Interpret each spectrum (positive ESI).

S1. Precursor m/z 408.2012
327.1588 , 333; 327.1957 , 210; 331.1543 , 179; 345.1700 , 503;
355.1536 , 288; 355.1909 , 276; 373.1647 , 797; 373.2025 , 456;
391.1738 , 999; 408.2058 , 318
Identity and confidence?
Ion C21H30NO7+, likely [M+NH4]+ of C21H26O7; structure open. Observed at 432 s.
Peak assignments: 408.2058 C21H30NO7+ precursor; 391.1738 C21H27O7+ (NH3 lost); 373.1647 C21H25O6+ (H2O + NH3 lost); 355.1536 C21H23O5+ (2 H2O + NH3 lost); 345.1700 C20H25O5+ (CH5NO2 lost); 331.1543 C19H23O5+ (C2H7NO2 lost); 327.1588 C20H23O4+ (CH7NO3 lost)

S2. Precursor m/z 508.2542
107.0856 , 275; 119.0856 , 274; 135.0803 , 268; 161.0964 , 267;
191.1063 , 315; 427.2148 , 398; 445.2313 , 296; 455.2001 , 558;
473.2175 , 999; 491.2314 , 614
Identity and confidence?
Ion formula C26H38NO9+; adduct and structure open. Observed at 450 s.
Peak assignments: 473.2175 C26H33O8+ (H2O + NH3 lost); 445.2313 C21H35NO9+•; 191.1063 C12H15O2+; 161.0964 C11H13O+; 135.0803 C9H11O+; 119.0856 C9H11+; 107.0856 C8H11+

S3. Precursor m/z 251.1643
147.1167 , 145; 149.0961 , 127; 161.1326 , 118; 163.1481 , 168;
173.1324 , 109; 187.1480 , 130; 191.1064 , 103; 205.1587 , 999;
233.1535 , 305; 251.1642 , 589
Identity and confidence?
Level 3: related to the [M+H]+ ion of Damsin, C=C1C(=O)OC2C1CCC(C)C1CCC(=O)C12C, with +H2 (+2.0157 Da). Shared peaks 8, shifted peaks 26. Likely C15H22O3, observed as [M+H]+. Most simply two more hydrogens (a reduced form), position undetermined. The formula is firmer than the structure. Observed at 451 s.
Peak assignments: 251.1642 C15H23O3+ precursor; 233.1535 C15H21O2+ (H2O lost); 205.1587 C14H21O+ (CH2O2 lost); 191.1064 C12H15O2+ (C3H8O lost); 187.1480 C14H19+ (CH2O2 + H2O lost); 173.1324 C13H17+ (C2H6O3 lost); 163.1481 C12H19+ (C3H4O3 lost); 161.1326 C12H17+ (C3H6O3 lost); 149.0961 C10H13O+; 147.1167 C11H15+

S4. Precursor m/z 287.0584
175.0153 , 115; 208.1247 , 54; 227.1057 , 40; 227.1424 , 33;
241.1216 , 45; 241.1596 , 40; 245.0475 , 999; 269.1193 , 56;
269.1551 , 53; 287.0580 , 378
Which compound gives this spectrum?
Ion formula C15H12ClN2O2+; adduct and structure open. Observed at 456 s.
Peak assignments: 287.0580 C15H12ClN2O2+ precursor; 245.0475 C13H10ClN2O+ (C2H2O lost)

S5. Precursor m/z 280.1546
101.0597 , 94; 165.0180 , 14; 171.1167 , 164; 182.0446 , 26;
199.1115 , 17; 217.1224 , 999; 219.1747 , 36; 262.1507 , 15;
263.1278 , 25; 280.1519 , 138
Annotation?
Ion formula C15H22NO4+; adduct and structure open. Observed at 415 s.
Peak assignments: 280.1519 C15H22NO4+ precursor; 217.1224 C14H17O2+ (CH5NO2 lost); 171.1167 C13H15+; 101.0597 C5H9O2+

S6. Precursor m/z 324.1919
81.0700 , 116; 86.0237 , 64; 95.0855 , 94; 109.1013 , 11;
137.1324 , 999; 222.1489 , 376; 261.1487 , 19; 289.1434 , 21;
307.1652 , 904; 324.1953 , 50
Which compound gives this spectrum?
Ion C16H26N3O4+, likely [M+NH4]+ of C16H22N2O4; structure open. Observed at 428 s.
Peak assignments: 324.1953 C16H26N3O4+ precursor; 307.1652 C16H23N2O4+ (NH3 lost); 222.1489 C13H20NO2+; 137.1324 C10H17+; 95.0855 C7H11+; 86.0237 C3H4NO2+; 81.0700 C6H9+

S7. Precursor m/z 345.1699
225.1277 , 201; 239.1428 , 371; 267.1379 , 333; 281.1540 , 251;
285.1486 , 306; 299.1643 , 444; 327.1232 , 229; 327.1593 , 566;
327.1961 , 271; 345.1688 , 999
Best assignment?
Ion formula C20H25O5+; adduct and structure open. Observed at 455 s.
Peak assignments: 345.1688 C20H25O5+ precursor; 327.1593 C20H23O4+ (H2O lost); 299.1643 C19H23O3+ (CH2O2 lost); 285.1486 C18H21O3+ (C2H4O2 lost); 281.1540 C19H21O2+ (CH2O2 + H2O lost); 267.1379 C18H19O2+ (C2H6O3 lost); 239.1428 C17H19O+; 225.1277 C16H17O+

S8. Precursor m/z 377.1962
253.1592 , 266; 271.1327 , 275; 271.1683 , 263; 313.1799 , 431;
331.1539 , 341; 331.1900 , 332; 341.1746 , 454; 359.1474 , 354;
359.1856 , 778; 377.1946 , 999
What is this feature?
Ion C21H29O6+, likely [M+H]+ of C21H28O6; structure open. Observed at 448 s.
Peak assignments: 377.1946 C21H29O6+ precursor; 359.1856 C21H27O5+ (H2O lost); 341.1746 C21H25O4+ (2 H2O lost); 331.1900 C20H27O4+ (CH2O2 lost); 331.1539 C19H23O5+ (C2H6O lost); 313.1799 C20H25O3+ (CH2O2 + H2O lost); 271.1683 C18H23O2+; 271.1327 C17H19O3+; 253.1592 C18H21O+

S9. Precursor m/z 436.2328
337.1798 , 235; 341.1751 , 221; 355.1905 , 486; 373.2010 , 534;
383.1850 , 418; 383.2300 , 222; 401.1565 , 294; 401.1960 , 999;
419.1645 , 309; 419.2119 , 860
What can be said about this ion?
Ion formula C23H34NO7+; adduct and structure open. Observed at 462 s.
Peak assignments: 401.1960 C23H29O6+ (H2O + NH3 lost); 383.2300 C20H33NO6+•; 383.1850 C23H27O5+ (2 H2O + NH3 lost); 373.2010 C22H29O5+ (CH5NO2 lost); 355.1905 C22H27O4+ (CH7NO3 lost); 341.1751 C21H25O4+ (C2H9NO3 lost); 337.1798 C22H25O3+ (CH9NO4 lost)

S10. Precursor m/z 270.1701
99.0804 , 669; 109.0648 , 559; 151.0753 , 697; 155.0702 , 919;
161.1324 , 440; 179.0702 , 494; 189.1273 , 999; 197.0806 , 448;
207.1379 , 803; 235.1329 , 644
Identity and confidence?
Ion formula C14H24NO4+; adduct and structure open. Observed at 419 s.
Peak assignments: 235.1329 C14H19O3+ (H2O + NH3 lost); 207.1379 C13H19O2+ (CH5NO2 lost); 197.0806 C10H13O4+ (C4H11N lost); 189.1273 C13H17O+ (CH7NO3 lost); 161.1324 C12H17+; 155.0702 C8H11O3+; 151.0753 C9H11O2+; 109.0648 C7H9O+; 99.0804 C6H11O+

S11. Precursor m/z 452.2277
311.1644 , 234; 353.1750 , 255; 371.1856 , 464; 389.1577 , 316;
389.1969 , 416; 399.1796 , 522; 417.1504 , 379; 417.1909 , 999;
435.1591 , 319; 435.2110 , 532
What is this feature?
Ion C23H34NO8+, likely [M+NH4]+ of C23H30O8; structure open. Observed at 407 s.
Peak assignments: 417.1909 C23H29O7+ (H2O + NH3 lost); 399.1796 C23H27O6+ (2 H2O + NH3 lost); 389.1969 C22H29O6+ (CH5NO2 lost); 371.1856 C22H27O5+ (CH7NO3 lost); 353.1750 C22H25O4+ (CH9NO4 lost); 311.1644 C20H23O3+

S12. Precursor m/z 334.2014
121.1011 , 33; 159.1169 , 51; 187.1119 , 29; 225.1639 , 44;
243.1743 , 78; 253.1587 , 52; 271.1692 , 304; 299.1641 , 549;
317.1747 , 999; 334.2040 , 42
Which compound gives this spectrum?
Ion C19H28NO4+, likely [M+NH4]+ of C19H24O4; structure open. Observed at 459 s.
Peak assignments: 334.2040 C19H28NO4+ precursor; 317.1747 C19H25O4+ (NH3 lost); 299.1641 C19H23O3+ (H2O + NH3 lost); 271.1692 C18H23O2+ (CH5NO2 lost); 253.1587 C18H21O+ (CH7NO3 lost); 243.1743 C17H23O+ (C2H5NO3 lost); 225.1639 C17H21+; 159.1169 C12H15+

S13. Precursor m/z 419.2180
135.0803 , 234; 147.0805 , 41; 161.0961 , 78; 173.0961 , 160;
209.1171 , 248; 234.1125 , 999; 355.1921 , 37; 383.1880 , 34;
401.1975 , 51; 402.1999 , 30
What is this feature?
Ion C22H31N2O6+, likely [M+NH4]+ of C22H27NO6; structure open. Likely class: Benzene and substituted derivatives. Observed at 445 s.
Candidates for C22H27NO6 [M+NH4]+, with the chance of each: CC(C)(c1ccc(OCC(O)CO)cc1)c1ccc(OCC2CNC(=O)O2)cc1 (in silico) (0.19); none of these (0.81)
Peak assignments: 234.1125 C13H16NO3+; 209.1171 C12H17O3+; 173.0961 C12H13O+; 161.0961 C11H13O+; 147.0805 C10H11O+; 135.0803 C9H11O+

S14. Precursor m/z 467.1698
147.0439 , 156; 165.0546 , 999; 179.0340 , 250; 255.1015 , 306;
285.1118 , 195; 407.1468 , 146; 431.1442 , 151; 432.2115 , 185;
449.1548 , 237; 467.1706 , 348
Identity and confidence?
Ion formula C26H27O8+; adduct and structure open. Observed at 448 s.
Peak assignments: 467.1706 C26H27O8+ precursor; 285.1118 C17H17O4+; 255.1015 C16H15O3+; 179.0340 C9H7O4+; 165.0546 C9H9O3+; 147.0439 C9H7O2+

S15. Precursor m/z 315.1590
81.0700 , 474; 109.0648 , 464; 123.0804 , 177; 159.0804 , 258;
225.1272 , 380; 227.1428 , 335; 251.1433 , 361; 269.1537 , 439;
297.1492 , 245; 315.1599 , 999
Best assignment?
Ion formula C19H23O4+; adduct and structure open. Observed at 471 s.
Peak assignments: 315.1599 C19H23O4+ precursor; 297.1492 C19H21O3+ (H2O lost); 269.1537 C18H21O2+ (CH2O2 lost); 251.1433 C18H19O+ (CH2O2 + H2O lost); 227.1428 C16H19O+ (C3H4O3 lost); 225.1272 C16H17O+ (C3H6O3 lost); 159.0804 C11H11O+; 123.0804 C8H11O+; 109.0648 C7H9O+; 81.0700 C6H9+

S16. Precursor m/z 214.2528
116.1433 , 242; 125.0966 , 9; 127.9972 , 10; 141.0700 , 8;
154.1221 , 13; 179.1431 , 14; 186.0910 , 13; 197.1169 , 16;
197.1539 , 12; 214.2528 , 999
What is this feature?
Ion formula C14H32N+; adduct and structure open. Observed at 471 s.
Peak assignments: 214.2528 C14H32N+ precursor; 116.1433 C7H18N+ (C7H14 lost)

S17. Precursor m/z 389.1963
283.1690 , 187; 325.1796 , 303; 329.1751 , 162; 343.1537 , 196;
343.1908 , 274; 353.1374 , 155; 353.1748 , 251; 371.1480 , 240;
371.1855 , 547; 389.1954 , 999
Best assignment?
Ion formula C22H29O6+; adduct and structure open. Observed at 437 s.
Peak assignments: 389.1954 C22H29O6+ precursor; 371.1855 C22H27O5+ (H2O lost); 353.1748 C22H25O4+ (2 H2O lost); 343.1908 C21H27O4+ (CH2O2 lost); 343.1537 C20H23O5+ (C2H6O lost); 329.1751 C20H25O4+ (C2H4O2 lost); 325.1796 C21H25O3+ (CH2O2 + H2O lost); 283.1690 C19H23O2+

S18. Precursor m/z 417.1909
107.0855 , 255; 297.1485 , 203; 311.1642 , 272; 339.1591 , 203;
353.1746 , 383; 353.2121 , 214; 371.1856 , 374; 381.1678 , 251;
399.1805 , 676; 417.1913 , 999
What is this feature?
Ion formula C23H29O7+; adduct and structure open. Observed at 413 s.
Peak assignments: 417.1913 C23H29O7+ precursor; 399.1805 C23H27O6+ (H2O lost); 371.1856 C22H27O5+ (CH2O2 lost); 353.1746 C22H25O4+ (CH2O2 + H2O lost); 339.1591 C21H23O4+ (C2H6O3 lost); 311.1642 C20H23O3+; 297.1485 C19H21O3+; 107.0855 C8H11+

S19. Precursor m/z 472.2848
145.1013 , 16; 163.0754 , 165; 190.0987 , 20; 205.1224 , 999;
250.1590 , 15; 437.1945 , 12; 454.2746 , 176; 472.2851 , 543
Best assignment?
Ion C31H38NO3+, likely [M+H]+ of C31H37NO3; structure open. Likely class: Benzene and substituted derivatives. Observed at 462 s.
Peak assignments: 472.2851 C31H38NO3+ precursor; 454.2746 C31H36NO2+ (H2O lost); 205.1224 C13H17O2+; 163.0754 C10H11O2+

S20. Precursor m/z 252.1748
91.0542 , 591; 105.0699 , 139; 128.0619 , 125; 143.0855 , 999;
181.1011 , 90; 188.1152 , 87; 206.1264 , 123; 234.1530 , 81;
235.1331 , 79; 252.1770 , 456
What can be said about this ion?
Ion formula C18H22N+; adduct and structure open. Observed at 442 s.
Peak assignments: 252.1770 C18H22N+ precursor; 181.1011 C14H13+ (C4H9N lost); 143.0855 C11H11+; 128.0619 C10H8+•; 105.0699 C8H9+; 91.0542 C7H7+

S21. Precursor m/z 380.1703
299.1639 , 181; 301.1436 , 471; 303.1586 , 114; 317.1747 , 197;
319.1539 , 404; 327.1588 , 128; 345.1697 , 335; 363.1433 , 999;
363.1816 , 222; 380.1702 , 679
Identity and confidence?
Ion C19H26NO7+, likely [M+NH4]+ of C19H22O7; structure open. Observed at 433 s.
Peak assignments: 380.1702 C19H26NO7+ precursor; 363.1433 C19H23O7+ (NH3 lost); 319.1539 C18H23O5+ (CH3NO2 lost); 303.1586 C18H23O4+ (CH3NO3 lost); 301.1436 C18H21O4+ (CH5NO3 lost)

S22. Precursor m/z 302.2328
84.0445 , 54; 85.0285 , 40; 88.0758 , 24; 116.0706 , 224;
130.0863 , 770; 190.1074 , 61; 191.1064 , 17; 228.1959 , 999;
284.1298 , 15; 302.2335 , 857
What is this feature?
Ion formula C16H32NO4+; adduct and structure open. Observed at 417 s.
Peak assignments: 302.2335 C16H32NO4+ precursor; 228.1959 C13H26NO2+ (C3H6O2 lost); 190.1074 C8H16NO4+; 130.0863 C6H12NO2+; 116.0706 C5H10NO2+; 85.0285 C4H5O2+; 84.0445 C4H6NO+

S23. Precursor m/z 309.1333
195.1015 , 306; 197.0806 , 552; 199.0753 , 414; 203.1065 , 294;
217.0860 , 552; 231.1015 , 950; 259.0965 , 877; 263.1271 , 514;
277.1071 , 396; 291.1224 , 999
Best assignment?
Ion C16H21O6+, likely [M+H]+ of C16H20O6; structure open. Observed at 473 s.
Candidates for C16H20O6 [M+H]+, with the chance of each: COC1=C(OC)C(=O)C(CC=C(C)CCC(=O)O)=C(C)C1=O (0.10); COC1=C(OC)C(=O)C(CCC2(C)CCC(=O)O2)=C(C)C1=O (0.07); COCC12C(=O)C(OC)=CC(=O)C1CC=C(C)C2CC(=O)O (0.05); none of these (0.78)
Peak assignments: 291.1224 C16H19O5+ (H2O lost); 277.1071 C15H17O5+ (CH4O lost); 263.1271 C15H19O4+ (CH2O2 lost); 259.0965 C15H15O4+ (CH6O2 lost); 231.1015 C14H15O3+ (C2H6O3 lost); 217.0860 C13H13O3+ (C3H8O3 lost); 203.1065 C13H15O2+; 199.0753 C13H11O2+; 197.0806 C10H13O4+; 195.1015 C11H15O3+

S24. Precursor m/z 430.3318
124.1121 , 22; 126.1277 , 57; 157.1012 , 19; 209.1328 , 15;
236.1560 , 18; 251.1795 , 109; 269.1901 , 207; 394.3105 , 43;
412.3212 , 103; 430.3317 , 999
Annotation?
Ion formula C27H44NO3+; adduct and structure open. Likely class: Steroids and steroid derivatives. Observed at 417 s.
Peak assignments: 430.3317 C27H44NO3+ precursor; 412.3212 C27H42NO2+ (H2O lost); 394.3105 C27H40NO+ (2 H2O lost); 269.1901 C19H25O+; 209.1328 C16H17+; 157.1012 C12H13+; 126.1277 C8H16N+; 124.1121 C8H14N+

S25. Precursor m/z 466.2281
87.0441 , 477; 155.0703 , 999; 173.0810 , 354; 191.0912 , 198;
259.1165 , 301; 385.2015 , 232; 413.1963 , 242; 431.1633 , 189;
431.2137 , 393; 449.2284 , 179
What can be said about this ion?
Ion formula C20H36NO11+; adduct and structure open. Observed at 436 s.
Peak assignments: 431.2137 C20H33NO9+•; 259.1165 C12H19O6+; 191.0912 C8H15O5+; 173.0810 C8H13O4+; 155.0703 C8H11O3+; 87.0441 C4H7O2+

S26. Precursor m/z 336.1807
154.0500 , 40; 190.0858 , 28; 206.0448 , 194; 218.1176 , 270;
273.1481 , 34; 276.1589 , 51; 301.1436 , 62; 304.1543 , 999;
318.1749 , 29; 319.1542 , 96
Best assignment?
Ion formula C18H26NO5+; adduct and structure open. Observed at 420 s.
Peak assignments: 319.1542 C18H23O5+ (NH3 lost); 304.1543 C17H22NO4+ (CH4O lost); 301.1436 C18H21O4+ (H2O + NH3 lost); 276.1589 C16H22NO3+ (C2H4O2 lost); 218.1176 C13H16NO2+; 206.0448 C10H8NO4+; 154.0500 C7H8NO3+

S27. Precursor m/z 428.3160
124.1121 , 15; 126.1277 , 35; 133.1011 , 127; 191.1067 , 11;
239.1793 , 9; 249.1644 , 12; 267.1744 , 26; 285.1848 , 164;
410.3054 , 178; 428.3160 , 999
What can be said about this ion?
Ion formula C27H42NO3+; adduct and structure open. Observed at 407 s.
Peak assignments: 428.3160 C27H42NO3+ precursor; 410.3054 C27H40NO2+ (H2O lost); 285.1848 C19H25O2+; 267.1744 C19H23O+; 239.1793 C18H23+; 191.1067 C12H15O2+; 133.1011 C10H13+; 126.1277 C8H16N+; 124.1121 C8H14N+

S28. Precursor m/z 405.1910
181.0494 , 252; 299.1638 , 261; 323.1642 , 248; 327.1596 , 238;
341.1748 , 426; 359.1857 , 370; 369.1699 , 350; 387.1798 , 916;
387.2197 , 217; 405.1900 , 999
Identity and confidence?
Ion formula C22H29O7+; adduct and structure open. Observed at 418 s.
Peak assignments: 405.1900 C22H29O7+ precursor; 387.1798 C22H27O6+ (H2O lost); 369.1699 C22H25O5+ (2 H2O lost); 359.1857 C21H27O5+ (CH2O2 lost); 341.1748 C21H25O4+ (CH2O2 + H2O lost); 327.1596 C20H23O4+ (C2H6O3 lost); 323.1642 C21H23O3+ (CH6O4 lost); 299.1638 C19H23O3+; 181.0494 C9H9O4+

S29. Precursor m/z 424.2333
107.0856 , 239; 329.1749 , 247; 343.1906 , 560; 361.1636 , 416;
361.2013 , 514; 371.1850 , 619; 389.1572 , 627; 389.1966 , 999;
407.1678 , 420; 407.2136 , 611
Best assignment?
Ion C22H34NO7+, likely [M+NH4]+ of C22H30O7; structure open. Observed at 467 s.
Peak assignments: 389.1966 C22H29O6+ (H2O + NH3 lost); 371.1850 C22H27O5+ (2 H2O + NH3 lost); 361.2013 C21H29O5+ (CH5NO2 lost); 361.1636 C20H25O6+ (C2H9NO lost); 343.1906 C21H27O4+ (CH7NO3 lost); 329.1749 C20H25O4+ (C2H9NO3 lost); 107.0856 C8H11+

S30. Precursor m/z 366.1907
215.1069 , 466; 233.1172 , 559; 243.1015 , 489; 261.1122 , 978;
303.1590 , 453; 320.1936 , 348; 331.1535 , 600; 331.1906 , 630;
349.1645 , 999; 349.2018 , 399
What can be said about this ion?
Ion C19H28NO6+, likely [M+NH4]+ of C19H24O6; structure open. Observed at 457 s.
Peak assignments: 349.1645 C19H25O6+ (NH3 lost); 331.1535 C19H23O5+ (H2O + NH3 lost); 303.1590 C18H23O4+ (CH5NO2 lost); 261.1122 C15H17O4+; 233.1172 C14H17O3+; 215.1069 C14H15O2+

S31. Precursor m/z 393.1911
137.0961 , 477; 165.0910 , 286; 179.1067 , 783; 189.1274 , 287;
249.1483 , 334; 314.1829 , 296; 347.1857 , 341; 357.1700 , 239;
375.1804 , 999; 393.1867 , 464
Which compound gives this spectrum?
Ion formula C21H29O7+; adduct and structure open. Observed at 422 s.
Peak assignments: 393.1867 C21H29O7+ precursor; 375.1804 C21H27O6+ (H2O lost); 357.1700 C21H25O5+ (2 H2O lost); 347.1857 C20H27O5+ (CH2O2 lost); 249.1483 C15H21O3+; 189.1274 C13H17O+; 179.1067 C11H15O2+; 165.0910 C10H13O2+; 137.0961 C9H13O+

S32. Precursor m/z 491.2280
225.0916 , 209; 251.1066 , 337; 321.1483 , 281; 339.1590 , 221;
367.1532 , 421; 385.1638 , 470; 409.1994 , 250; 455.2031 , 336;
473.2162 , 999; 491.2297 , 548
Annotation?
Ion formula C26H35O9+; adduct and structure open. Observed at 452 s.
Peak assignments: 491.2297 C26H35O9+ precursor; 473.2162 C26H33O8+ (H2O lost); 385.1638 C22H25O6+; 339.1590 C21H23O4+; 251.1066 C17H15O2+; 225.0916 C15H13O2+

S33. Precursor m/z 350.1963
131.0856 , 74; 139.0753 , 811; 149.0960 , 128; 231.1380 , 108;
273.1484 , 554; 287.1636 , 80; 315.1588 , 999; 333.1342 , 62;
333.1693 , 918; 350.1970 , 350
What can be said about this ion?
Ion C19H28NO5+, likely [M+NH4]+ of C19H24O5; structure open. Observed at 427 s.
Peak assignments: 350.1970 C19H28NO5+ precursor; 333.1693 C19H25O5+ (NH3 lost); 315.1588 C19H23O4+ (H2O + NH3 lost); 287.1636 C18H23O3+ (CH5NO2 lost); 273.1484 C17H21O3+ (C2H7NO2 lost); 231.1380 C15H19O2+; 149.0960 C10H13O+; 139.0753 C8H11O2+; 131.0856 C10H11+

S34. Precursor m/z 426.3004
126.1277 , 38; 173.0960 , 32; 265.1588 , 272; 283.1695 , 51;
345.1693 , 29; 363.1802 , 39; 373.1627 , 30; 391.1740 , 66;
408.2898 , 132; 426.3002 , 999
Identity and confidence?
Ion C27H40NO3+, likely [M+H]+ of C27H39NO3; structure open. Likely class: Steroids and steroid derivatives. Observed at 444 s.
Peak assignments: 426.3002 C27H40NO3+ precursor; 408.2898 C27H38NO2+ (H2O lost); 283.1695 C19H23O2+; 265.1588 C19H21O+; 173.0960 C12H13O+; 126.1277 C8H16N+

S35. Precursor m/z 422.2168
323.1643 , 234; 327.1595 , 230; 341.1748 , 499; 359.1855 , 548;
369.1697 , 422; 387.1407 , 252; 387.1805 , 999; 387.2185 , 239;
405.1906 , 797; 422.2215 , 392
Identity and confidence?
Ion C22H32NO7+, likely [M+NH4]+ of C22H28O7; structure open. Observed at 431 s.
Peak assignments: 422.2215 C22H32NO7+ precursor; 405.1906 C22H29O7+ (NH3 lost); 387.1805 C22H27O6+ (H2O + NH3 lost); 369.1697 C22H25O5+ (2 H2O + NH3 lost); 359.1855 C21H27O5+ (CH5NO2 lost); 341.1748 C21H25O4+ (CH7NO3 lost); 327.1595 C20H23O4+ (C2H9NO3 lost); 323.1643 C21H23O3+ (CH9NO4 lost)

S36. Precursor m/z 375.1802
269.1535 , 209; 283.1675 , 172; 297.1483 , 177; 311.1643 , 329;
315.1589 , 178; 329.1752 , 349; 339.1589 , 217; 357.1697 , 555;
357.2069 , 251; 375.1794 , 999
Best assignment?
Ion formula C21H27O6+; adduct and structure open. Observed at 438 s.
Peak assignments: 375.1794 C21H27O6+ precursor; 357.1697 C21H25O5+ (H2O lost); 339.1589 C21H23O4+ (2 H2O lost); 329.1752 C20H25O4+ (CH2O2 lost); 315.1589 C19H23O4+ (C2H4O2 lost); 311.1643 C20H23O3+ (CH2O2 + H2O lost); 297.1483 C19H21O3+ (C2H6O3 lost); 269.1535 C18H21O2+

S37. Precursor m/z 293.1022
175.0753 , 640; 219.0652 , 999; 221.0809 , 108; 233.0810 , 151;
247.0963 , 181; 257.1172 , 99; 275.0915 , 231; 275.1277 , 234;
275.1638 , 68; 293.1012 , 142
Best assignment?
Ion formula C15H17O6+; adduct and structure open. Observed at 412 s.
Peak assignments: 293.1012 C15H17O6+ precursor; 275.0915 C15H15O5+ (H2O lost); 247.0963 C14H15O4+ (CH2O2 lost); 233.0810 C13H13O4+ (C2H4O2 lost); 221.0809 C12H13O4+ (C3H4O2 lost); 219.0652 C12H11O4+ (C3H6O2 lost); 175.0753 C11H11O2+

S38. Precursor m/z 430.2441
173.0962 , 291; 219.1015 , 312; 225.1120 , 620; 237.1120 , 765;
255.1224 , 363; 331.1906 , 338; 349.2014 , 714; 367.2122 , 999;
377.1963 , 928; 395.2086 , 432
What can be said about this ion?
Ion C21H36NO8+, likely [M+NH4]+ of C21H32O8; structure open. Observed at 423 s.
Peak assignments: 377.1963 C21H29O6+ (2 H2O + NH3 lost); 367.2122 C20H31O6+ (CH5NO2 lost); 349.2014 C20H29O5+ (CH7NO3 lost); 331.1906 C20H27O4+ (CH9NO4 lost); 255.1224 C13H19O5+; 237.1120 C13H17O4+; 225.1120 C12H17O4+; 219.1015 C13H15O3+; 173.0962 C12H13O+

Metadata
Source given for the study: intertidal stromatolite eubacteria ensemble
MS platform: Q Exactive
Preparation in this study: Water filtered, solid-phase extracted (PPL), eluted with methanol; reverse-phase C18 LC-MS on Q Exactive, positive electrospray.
Site: S1
Extract: methanol (100%)
Method: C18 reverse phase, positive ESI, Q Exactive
Material: pool water (dissolved organic matter)
Setting: stromatolite barrage pool
Title: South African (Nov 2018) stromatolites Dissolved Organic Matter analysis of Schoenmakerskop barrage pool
